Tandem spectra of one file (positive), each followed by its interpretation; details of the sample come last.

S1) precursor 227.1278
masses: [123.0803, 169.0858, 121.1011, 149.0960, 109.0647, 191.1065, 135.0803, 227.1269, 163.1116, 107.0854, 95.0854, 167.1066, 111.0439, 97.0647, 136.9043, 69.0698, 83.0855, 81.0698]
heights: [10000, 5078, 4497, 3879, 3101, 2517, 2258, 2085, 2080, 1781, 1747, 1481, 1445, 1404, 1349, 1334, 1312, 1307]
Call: Ion C12H19O4+, likely [M+H]+ of C12H18O4; structure open. Estimated probability 0.74. Eluted at 920 s.

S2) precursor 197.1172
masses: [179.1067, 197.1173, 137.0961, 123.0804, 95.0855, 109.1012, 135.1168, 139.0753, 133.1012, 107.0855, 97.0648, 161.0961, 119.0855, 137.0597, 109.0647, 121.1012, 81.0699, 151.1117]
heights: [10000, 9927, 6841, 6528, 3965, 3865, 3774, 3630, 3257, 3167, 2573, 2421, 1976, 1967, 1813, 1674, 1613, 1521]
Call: Ion C11H17O3+, likely [M+H]+ of C11H16O3; structure open. Estimated probability 0.77. Eluted at 907 s.
Ranked candidates for C11H16O3 [M+H]+: Loliolide, CC1(C)CC(O)CC2(C)OC(=O)C=C12 0.17; other 0.83

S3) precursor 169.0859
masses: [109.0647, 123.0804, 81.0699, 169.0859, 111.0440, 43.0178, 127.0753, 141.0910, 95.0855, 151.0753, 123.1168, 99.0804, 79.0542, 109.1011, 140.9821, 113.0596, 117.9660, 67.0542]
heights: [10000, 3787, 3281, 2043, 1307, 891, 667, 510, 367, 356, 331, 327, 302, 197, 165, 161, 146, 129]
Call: The ion is C9H13O3+. Estimated probability 1.00. Eluted at 918 s.

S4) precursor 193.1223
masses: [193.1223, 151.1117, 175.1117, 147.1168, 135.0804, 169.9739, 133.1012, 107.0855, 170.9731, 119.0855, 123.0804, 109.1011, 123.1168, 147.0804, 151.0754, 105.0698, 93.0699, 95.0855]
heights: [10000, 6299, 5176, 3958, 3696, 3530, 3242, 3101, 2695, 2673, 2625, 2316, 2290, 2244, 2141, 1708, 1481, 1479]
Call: The ion is C12H17O2+. Estimated probability 1.00. Eluted at 917 s.

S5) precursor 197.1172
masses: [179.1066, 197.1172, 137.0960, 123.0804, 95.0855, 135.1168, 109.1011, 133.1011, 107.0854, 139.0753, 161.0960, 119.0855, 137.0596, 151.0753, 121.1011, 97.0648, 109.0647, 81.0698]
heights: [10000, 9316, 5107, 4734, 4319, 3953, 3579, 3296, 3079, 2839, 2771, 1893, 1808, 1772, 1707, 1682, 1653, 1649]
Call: Ion C11H17O3+, likely [M+H]+ of C11H16O3; structure open. Estimated probability 0.77. Eluted at 925 s.
Ranked candidates for C11H16O3 [M+H]+: Loliolide, CC1(C)CC(O)CC2(C)OC(=O)C=C12 0.17; other 0.83

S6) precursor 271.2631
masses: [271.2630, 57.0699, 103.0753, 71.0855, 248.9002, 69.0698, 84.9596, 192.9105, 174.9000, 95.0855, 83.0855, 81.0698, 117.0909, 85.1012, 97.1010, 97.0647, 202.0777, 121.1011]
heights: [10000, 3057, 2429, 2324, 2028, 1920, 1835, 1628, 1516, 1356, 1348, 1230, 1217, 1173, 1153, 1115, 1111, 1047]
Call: The ion is C17H35O2+. Estimated probability 0.99. Eluted at 927 s.

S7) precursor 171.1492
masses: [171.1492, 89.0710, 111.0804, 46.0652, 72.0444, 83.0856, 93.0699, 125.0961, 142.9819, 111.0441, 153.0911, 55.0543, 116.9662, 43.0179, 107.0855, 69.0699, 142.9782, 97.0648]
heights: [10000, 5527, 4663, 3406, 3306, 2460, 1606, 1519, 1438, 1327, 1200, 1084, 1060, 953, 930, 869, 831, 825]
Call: Ion C9H19N2O+, likely [M+H]+ of C9H18N2O; structure open. Estimated probability 0.98. Eluted at 906 s.
Ranked candidates for C9H18N2O [M+H]+: 3-Cyclohexyl-1,1-dimethylurea, CN(C)C(=O)NC1CCCCC1 0.23; other 0.77

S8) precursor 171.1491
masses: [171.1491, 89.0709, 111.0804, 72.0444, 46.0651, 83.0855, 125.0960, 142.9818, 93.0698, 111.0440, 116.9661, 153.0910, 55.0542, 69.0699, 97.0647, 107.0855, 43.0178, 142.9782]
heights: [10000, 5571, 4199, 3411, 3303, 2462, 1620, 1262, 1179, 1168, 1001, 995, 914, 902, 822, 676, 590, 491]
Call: Ion C9H19N2O+, likely [M+H]+ of C9H18N2O; structure open. Estimated probability 0.98. Eluted at 923 s.
Ranked candidates for C9H18N2O [M+H]+: 3-Cyclohexyl-1,1-dimethylurea, CN(C)C(=O)NC1CCCCC1 0.23; other 0.77

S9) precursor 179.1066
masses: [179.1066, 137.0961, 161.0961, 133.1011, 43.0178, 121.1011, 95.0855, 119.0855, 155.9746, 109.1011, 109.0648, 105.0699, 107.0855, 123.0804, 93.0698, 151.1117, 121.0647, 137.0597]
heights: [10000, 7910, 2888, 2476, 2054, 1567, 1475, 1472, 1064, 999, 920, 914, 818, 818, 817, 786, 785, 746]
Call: The ion is C11H15O2+. Likely class: Organooxygen compounds. Estimated probability 1.00. Eluted at 916 s.

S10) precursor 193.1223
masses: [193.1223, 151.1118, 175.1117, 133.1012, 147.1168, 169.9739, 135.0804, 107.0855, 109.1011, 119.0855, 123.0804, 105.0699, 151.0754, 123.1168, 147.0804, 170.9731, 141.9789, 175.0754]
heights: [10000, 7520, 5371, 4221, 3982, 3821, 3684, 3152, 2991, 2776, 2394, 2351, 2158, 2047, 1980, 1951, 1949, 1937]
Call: The ion is C12H17O2+. Estimated probability 1.00. Eluted at 923 s.

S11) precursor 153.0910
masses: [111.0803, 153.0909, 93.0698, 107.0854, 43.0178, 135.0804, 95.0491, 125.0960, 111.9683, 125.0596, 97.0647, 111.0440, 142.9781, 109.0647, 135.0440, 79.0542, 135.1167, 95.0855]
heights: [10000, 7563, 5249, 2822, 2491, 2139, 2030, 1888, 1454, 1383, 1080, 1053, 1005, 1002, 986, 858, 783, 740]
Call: The ion is C9H13O2+. Estimated probability 0.99. Eluted at 927 s.

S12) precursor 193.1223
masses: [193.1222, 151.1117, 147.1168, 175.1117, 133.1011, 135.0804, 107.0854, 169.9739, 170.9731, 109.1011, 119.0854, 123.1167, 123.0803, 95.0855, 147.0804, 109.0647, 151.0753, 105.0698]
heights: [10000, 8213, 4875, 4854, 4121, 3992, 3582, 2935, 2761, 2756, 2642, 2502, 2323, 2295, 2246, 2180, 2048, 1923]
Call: The ion is C12H17O2+. Estimated probability 1.00. Eluted at 905 s.

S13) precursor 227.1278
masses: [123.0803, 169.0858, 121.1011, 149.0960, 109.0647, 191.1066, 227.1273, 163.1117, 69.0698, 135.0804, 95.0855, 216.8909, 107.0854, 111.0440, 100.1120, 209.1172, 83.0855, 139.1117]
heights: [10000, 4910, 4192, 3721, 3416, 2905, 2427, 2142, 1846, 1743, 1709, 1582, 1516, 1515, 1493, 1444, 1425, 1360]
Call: Ion C12H19O4+, likely [M+H]+ of C12H18O4; structure open. Estimated probability 0.83. Eluted at 907 s.

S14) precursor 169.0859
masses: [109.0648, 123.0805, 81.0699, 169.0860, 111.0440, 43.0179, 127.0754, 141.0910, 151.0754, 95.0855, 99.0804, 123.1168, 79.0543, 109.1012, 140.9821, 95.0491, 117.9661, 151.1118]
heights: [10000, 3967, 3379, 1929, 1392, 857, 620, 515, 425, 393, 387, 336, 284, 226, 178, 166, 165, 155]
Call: The ion is C9H13O3+. Estimated probability 1.00. Eluted at 924 s.

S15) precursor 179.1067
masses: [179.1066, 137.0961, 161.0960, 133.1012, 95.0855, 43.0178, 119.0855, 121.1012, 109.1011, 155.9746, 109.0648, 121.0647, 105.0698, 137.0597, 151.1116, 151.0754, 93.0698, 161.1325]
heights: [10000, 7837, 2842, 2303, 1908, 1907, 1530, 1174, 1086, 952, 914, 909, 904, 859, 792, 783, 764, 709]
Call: The ion is C11H15O2+. Estimated probability 1.00. Eluted at 922 s.

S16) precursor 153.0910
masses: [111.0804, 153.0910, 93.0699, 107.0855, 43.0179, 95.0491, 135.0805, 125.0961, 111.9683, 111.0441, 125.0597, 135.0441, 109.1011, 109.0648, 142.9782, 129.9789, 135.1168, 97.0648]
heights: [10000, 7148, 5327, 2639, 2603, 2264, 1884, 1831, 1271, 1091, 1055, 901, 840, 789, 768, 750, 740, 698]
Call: The ion is C9H13O2+. Estimated probability 0.99. Eluted at 920 s.

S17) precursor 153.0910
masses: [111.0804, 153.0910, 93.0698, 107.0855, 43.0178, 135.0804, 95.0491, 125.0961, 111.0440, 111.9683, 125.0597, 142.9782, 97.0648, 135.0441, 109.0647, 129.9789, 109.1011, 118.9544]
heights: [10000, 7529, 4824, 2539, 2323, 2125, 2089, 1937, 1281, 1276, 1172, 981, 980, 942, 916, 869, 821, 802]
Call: The ion is C9H13O2+. Estimated probability 0.99. Eluted at 908 s.

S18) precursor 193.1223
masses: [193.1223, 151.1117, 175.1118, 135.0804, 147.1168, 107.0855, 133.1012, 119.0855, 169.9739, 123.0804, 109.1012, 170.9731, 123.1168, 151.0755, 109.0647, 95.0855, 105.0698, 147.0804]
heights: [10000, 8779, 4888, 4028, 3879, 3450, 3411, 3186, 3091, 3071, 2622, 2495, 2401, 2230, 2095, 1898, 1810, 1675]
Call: The ion is C12H17O2+. Estimated probability 1.00. Eluted at 911 s.

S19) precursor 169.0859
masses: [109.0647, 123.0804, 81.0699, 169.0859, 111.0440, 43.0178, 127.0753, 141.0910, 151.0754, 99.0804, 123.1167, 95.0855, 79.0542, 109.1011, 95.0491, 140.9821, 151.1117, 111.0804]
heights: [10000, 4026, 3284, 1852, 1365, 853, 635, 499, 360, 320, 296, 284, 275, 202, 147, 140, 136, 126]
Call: The ion is C9H13O3+. Estimated probability 1.00. Eluted at 906 s.

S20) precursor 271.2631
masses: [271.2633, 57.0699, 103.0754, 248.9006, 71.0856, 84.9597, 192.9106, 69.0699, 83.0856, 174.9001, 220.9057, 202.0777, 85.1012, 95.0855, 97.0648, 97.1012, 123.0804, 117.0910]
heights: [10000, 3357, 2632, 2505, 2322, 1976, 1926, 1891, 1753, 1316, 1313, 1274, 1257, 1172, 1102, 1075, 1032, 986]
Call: The ion is C17H35O2+. Estimated probability 0.98. Eluted at 921 s.

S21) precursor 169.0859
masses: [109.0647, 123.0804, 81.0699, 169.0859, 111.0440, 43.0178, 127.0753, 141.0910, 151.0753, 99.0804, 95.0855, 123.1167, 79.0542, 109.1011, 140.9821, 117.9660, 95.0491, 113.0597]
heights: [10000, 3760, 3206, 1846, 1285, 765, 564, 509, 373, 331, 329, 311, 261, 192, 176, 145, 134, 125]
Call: The ion is C9H13O3+. Estimated probability 1.00. Eluted at 912 s.

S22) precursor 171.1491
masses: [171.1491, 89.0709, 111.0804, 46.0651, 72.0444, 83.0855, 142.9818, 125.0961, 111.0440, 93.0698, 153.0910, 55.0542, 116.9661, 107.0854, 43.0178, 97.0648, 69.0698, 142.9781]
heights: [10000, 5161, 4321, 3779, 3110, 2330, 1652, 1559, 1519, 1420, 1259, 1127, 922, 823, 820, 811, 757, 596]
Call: Ion C9H19N2O+, likely [M+H]+ of C9H18N2O; structure open. Estimated probability 0.98. Eluted at 917 s.
Ranked candidates for C9H18N2O [M+H]+: 3-Cyclohexyl-1,1-dimethylurea, CN(C)C(=O)NC1CCCCC1 0.23; other 0.77

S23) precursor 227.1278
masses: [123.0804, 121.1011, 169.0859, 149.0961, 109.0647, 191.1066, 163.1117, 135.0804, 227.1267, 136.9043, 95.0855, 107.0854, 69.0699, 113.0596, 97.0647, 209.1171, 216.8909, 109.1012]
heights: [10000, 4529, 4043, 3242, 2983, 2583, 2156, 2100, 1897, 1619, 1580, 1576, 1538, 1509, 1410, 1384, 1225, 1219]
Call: Ion C12H19O4+, likely [M+H]+ of C12H18O4; structure open. Estimated probability 0.83. Eluted at 926 s.

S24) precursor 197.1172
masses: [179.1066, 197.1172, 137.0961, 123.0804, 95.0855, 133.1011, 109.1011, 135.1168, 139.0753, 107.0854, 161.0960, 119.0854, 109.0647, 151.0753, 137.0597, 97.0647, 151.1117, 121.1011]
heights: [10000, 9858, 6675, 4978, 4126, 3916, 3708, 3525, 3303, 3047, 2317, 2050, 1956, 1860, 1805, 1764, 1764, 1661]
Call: Ion C11H17O3+, likely [M+H]+ of C11H16O3; structure open. Estimated probability 0.76. Eluted at 919 s.
Ranked candidates for C11H16O3 [M+H]+: Loliolide, CC1(C)CC(O)CC2(C)OC(=O)C=C12 0.17; other 0.83

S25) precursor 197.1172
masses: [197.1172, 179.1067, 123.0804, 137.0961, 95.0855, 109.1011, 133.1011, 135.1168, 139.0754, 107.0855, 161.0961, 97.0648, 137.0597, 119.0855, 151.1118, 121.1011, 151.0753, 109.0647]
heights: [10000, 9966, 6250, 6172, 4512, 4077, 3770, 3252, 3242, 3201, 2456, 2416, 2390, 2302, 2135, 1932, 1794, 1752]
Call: Ion C11H17O3+, likely [M+H]+ of C11H16O3; structure open. Estimated probability 0.76. Eluted at 913 s.
Ranked candidates for C11H16O3 [M+H]+: Loliolide, CC1(C)CC(O)CC2(C)OC(=O)C=C12 0.17; other 0.83

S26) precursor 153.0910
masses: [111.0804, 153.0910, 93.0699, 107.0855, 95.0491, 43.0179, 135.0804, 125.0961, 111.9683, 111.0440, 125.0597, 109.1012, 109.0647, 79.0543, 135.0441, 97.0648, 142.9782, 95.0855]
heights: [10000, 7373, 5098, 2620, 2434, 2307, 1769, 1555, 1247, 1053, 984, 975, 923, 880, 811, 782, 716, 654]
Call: The ion is C9H13O2+. Estimated probability 0.99. Eluted at 914 s.

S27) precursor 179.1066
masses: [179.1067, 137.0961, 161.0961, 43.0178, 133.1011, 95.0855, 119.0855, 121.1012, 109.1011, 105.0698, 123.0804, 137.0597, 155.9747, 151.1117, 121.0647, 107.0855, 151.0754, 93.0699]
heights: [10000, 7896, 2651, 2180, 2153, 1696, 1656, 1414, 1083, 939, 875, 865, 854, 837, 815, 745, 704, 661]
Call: The ion is C11H15O2+. Estimated probability 1.00. Eluted at 910 s.

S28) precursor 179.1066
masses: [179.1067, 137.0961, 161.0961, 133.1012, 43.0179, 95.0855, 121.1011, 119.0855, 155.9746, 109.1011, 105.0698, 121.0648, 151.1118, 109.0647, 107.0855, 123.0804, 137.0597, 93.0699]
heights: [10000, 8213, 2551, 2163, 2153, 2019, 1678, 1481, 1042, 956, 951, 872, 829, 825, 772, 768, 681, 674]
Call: The ion is C11H15O2+. Estimated probability 1.00. Eluted at 904 s.

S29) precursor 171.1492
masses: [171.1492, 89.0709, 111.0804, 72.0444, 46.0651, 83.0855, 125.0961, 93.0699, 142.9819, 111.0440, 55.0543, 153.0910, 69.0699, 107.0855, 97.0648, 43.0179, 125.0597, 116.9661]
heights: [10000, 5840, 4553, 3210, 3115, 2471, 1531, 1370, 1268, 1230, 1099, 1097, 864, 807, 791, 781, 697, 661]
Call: Ion C9H19N2O+, likely [M+H]+ of C9H18N2O; structure open. Estimated probability 0.98. Eluted at 912 s.
Ranked candidates for C9H18N2O [M+H]+: 3-Cyclohexyl-1,1-dimethylurea, CN(C)C(=O)NC1CCCCC1 0.23; other 0.77

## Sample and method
Source given for the study: environmental samples
Preparation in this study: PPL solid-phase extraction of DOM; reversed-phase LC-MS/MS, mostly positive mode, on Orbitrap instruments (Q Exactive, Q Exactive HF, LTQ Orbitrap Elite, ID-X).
Sample metadata: material: algae extract; method: laboratory 19; extract: PPL solid-phase extraction
Study: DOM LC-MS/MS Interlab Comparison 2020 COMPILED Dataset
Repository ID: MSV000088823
